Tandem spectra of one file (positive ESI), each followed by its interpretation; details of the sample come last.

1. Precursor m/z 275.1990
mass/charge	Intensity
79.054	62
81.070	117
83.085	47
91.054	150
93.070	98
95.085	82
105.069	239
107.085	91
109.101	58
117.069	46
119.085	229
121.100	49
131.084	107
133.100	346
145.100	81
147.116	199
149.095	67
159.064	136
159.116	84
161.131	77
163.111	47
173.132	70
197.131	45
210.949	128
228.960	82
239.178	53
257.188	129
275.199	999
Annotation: The ion is C18H27O2+. Class: Fatty Acyls. Estimated probability 1.00. It comes off at 3.5 min.

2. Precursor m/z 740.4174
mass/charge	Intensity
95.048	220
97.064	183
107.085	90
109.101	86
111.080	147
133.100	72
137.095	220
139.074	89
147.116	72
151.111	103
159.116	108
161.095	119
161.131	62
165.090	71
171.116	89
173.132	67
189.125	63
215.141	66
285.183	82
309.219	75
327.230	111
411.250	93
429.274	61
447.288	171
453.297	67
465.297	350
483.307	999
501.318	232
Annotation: Likely formula C38H58O13 ([M+NH4]+, ion C38H62NO13+). Estimated probability 0.97. It comes off at 3.3 min.
Ranked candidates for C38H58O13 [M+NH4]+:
  CC(=O)OC(C)(C)C=CC(=O)C(C)(O)C1C(O)CC2(C)C3CC=C4C(CC(OC5OC(CO)C(O)C(O)C5O)C(O)C4(C)C)C3(C)C(=O)CC12C, p=0.20
  not listed, p=0.80

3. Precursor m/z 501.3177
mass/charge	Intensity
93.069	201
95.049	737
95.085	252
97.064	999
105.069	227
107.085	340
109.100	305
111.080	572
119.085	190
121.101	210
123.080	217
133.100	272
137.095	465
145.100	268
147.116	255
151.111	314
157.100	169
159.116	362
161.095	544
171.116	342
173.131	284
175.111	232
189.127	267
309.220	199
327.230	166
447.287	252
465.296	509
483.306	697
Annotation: Level 3: related to the [M+H]+ ion of Cucurbitacin D, CC(C)(O)C=CC(=O)C(C)(O)C1C(O)CC2(C)C3CC=C4C(CC(O)C(=O)C4(C)C)C3(C)C(=O)CC12C, with -O (-15.9949 Da). (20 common, 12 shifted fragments) Ion C30H45O6+, neutral C30H44O6. Treat the relationship as a lead only. Co-elutes with scan 2, which gives this ion as a fragment: possibly formed in the source. It comes off at 3.3 min.

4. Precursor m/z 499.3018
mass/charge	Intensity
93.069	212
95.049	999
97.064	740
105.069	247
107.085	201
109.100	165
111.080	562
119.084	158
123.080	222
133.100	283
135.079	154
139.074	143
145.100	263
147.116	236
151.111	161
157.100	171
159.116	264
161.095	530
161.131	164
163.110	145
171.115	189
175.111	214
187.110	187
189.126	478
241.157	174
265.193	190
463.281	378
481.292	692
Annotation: The ion is C30H43O6+. Class: Steroids and steroid derivatives. Estimated probability 1.00. It comes off at 3.5 min.

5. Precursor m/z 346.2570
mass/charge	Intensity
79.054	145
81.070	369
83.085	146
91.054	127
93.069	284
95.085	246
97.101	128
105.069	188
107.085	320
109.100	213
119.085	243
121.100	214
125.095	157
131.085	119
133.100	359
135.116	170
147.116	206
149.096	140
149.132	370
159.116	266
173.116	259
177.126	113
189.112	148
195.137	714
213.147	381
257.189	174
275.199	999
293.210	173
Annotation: Likely formula C18H32O5 ([M+NH4]+, ion C18H36NO5+). Class: Fatty Acyls. Estimated probability 0.97. It comes off at 3.5 min.

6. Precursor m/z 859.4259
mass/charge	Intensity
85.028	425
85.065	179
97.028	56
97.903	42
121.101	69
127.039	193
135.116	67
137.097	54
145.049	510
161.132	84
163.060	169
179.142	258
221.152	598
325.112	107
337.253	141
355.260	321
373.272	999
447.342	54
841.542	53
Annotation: Likely formula C42H66O18 ([M+H]+, ion C42H67O18+). Estimated probability 0.78. It comes off at 3.5 min.

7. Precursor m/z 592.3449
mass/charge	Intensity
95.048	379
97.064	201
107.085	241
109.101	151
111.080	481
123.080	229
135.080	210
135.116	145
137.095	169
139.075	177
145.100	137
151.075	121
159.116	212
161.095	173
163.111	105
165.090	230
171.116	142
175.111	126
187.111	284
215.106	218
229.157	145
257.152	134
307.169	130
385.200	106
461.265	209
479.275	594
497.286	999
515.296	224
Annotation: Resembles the [M+NH4]+ spectrum of Cucurbitacin q1 (CC(=O)OC(C)(C)C=CC(=O)C(C)(O)C1C(O)CC2(C)C3CC=C4C(CC(O)C(O)C4(C)C)C3(C)C(=O)CC12C, m/z 578.3687); the precursor differs by +O -H2. (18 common, 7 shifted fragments) So [M+NH4]+ of C32H46O9. Treat the relationship as a lead only. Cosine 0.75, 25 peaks. It comes off at 3.3 min.

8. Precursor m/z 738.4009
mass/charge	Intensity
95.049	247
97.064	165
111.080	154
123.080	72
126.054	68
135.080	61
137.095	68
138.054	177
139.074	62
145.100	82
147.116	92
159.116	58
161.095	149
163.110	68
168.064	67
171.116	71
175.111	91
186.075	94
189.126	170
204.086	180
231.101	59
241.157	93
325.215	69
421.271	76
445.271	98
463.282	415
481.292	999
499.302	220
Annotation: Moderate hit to Cucurbitacin B 2-O-beta-D-glucoside, C12CC(OC3OC(CO)C(O)C(O)C3O)C(=O)C(C)(C)C1=CCC1C2(C)C(=O)CC2(C)C(C(C)(O)C(=O)C=CC(C)(C)OC(C)=O)C(O)CC12C; C38H56O13 as [M+NH4]+. The formula is firmer than the structure. It comes off at 3.6 min.

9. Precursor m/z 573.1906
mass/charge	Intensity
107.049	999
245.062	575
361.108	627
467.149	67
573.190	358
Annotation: Likely formula C27H34O12 ([M+Na]+, ion C27H34NaO12+). Estimated probability 0.99. It comes off at 3.5 min.

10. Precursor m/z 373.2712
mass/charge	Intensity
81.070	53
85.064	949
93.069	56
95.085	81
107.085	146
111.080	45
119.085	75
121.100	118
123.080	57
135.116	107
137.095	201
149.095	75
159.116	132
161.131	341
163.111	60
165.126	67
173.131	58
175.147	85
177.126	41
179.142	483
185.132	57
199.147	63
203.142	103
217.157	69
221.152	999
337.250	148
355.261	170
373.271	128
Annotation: The ion is C24H37O3+. Estimated probability 0.99. Co-elutes with scan 6, which gives this ion as a fragment: possibly formed in the source. It comes off at 3.5 min.

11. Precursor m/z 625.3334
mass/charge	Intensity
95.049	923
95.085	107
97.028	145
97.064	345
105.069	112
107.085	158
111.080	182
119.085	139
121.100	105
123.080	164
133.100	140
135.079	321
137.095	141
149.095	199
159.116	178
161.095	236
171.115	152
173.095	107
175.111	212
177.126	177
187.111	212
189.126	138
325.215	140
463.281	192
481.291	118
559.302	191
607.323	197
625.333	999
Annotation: The ion is C36H49O9+. Estimated probability 0.91. It comes off at 3.4 min.

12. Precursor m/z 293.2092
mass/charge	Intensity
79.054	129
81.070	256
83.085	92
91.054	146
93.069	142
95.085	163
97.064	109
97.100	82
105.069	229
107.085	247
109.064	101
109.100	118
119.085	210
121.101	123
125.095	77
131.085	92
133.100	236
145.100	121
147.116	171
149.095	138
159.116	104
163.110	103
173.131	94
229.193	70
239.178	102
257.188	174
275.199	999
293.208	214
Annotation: The ion is C18H29O3+. Class: Fatty Acyls. Estimated probability 1.00. It comes off at 3.5 min.

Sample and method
Sample origin: Cucumis melo
Instrument: Q Exactive
Study design: Melon seeds were treated with Bacillus subtilis or purified extracellular matrix components (TasA, fengycin) and the metabolome of the resulting radicles was profiled by untargeted LC-MS/MS. The design compares treated radicles with water-treated controls.
Material: seed radicle
Treatment: TasA
Dataset: Bacterized roots 3 (missing samples)
Tags: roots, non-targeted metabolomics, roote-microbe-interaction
